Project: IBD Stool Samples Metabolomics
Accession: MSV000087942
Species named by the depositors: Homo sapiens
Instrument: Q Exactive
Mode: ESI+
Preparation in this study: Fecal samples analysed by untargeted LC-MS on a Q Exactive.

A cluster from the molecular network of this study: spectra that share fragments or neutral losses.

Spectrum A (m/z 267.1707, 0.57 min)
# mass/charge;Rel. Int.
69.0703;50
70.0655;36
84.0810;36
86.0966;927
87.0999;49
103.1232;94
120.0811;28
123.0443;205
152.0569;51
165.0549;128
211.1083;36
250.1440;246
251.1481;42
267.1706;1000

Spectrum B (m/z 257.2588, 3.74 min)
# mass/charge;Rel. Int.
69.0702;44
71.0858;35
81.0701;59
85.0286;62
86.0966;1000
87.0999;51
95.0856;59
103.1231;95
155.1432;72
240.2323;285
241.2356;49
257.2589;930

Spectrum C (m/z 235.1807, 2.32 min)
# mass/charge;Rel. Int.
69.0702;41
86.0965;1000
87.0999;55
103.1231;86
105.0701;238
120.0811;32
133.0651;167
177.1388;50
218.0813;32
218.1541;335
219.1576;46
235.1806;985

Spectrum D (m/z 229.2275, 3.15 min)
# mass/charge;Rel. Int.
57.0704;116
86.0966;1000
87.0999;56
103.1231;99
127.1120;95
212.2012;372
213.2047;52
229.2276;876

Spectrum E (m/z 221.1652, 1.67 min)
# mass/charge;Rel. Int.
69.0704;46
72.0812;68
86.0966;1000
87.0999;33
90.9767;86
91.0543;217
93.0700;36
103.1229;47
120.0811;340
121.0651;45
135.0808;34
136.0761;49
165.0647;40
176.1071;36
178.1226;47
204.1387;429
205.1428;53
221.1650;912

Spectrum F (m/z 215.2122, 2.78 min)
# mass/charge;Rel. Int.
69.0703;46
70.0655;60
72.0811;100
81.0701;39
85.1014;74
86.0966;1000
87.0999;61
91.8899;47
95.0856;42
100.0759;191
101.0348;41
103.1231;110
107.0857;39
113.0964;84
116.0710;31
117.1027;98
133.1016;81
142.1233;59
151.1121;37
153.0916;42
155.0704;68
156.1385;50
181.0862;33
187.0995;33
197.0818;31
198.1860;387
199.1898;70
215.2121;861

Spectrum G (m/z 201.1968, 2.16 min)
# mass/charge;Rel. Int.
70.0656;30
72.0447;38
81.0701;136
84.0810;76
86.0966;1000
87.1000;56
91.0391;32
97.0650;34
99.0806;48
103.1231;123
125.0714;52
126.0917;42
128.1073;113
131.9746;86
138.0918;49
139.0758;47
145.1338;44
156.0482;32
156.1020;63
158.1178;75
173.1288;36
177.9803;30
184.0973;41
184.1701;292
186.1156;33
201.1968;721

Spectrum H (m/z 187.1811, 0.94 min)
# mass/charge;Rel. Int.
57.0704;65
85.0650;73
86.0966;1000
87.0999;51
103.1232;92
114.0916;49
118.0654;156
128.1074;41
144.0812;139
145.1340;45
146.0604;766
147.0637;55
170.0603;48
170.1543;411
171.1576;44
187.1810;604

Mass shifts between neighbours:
B = D +C2H4 (28.0313)
B = C +CH10 (22.0781)
B = F +C3H6 (42.0465)
D = H +C3H6 (42.0464)
D = G +C2H4 (28.0307)
D = E +H8 (8.0623)
A = C +O2 (31.9900)

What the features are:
B: C15H32N2O, [M+H]+, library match (level 2). SMILES CCCCCCCCCC(=O)NCCCCCN No standard was run, so an isomer is possible.
D: Fragment formulas: 212.2012 C13H26NO+, 103.1231 C5H15N2+, 86.0966 C5H12N+, 57.0704 C4H9+. Level 2: C13H28N2O | [M+H]+ | CCCCCCCC(=O)NCCCCCN Regioisomers cannot be ruled out by MS2.
C: C14H23N2O+; most likely C14H22N2O as [M+H]+. No structure assigned.
F: C12H27N2O+; most likely C12H26N2O as [M+H]+. No structure assigned.
H: C10H23N2O+; most likely C10H22N2O as [M+H]+. No structure assigned.
G: C11H25N2O+; most likely C11H24N2O as [M+H]+. No structure assigned.
E: C13H21N2O+; most likely C13H20N2O as [M+H]+. No structure assigned. Likely class: Benzene and substituted derivatives.
A: Composition C14H23N2O3+; not identified further.
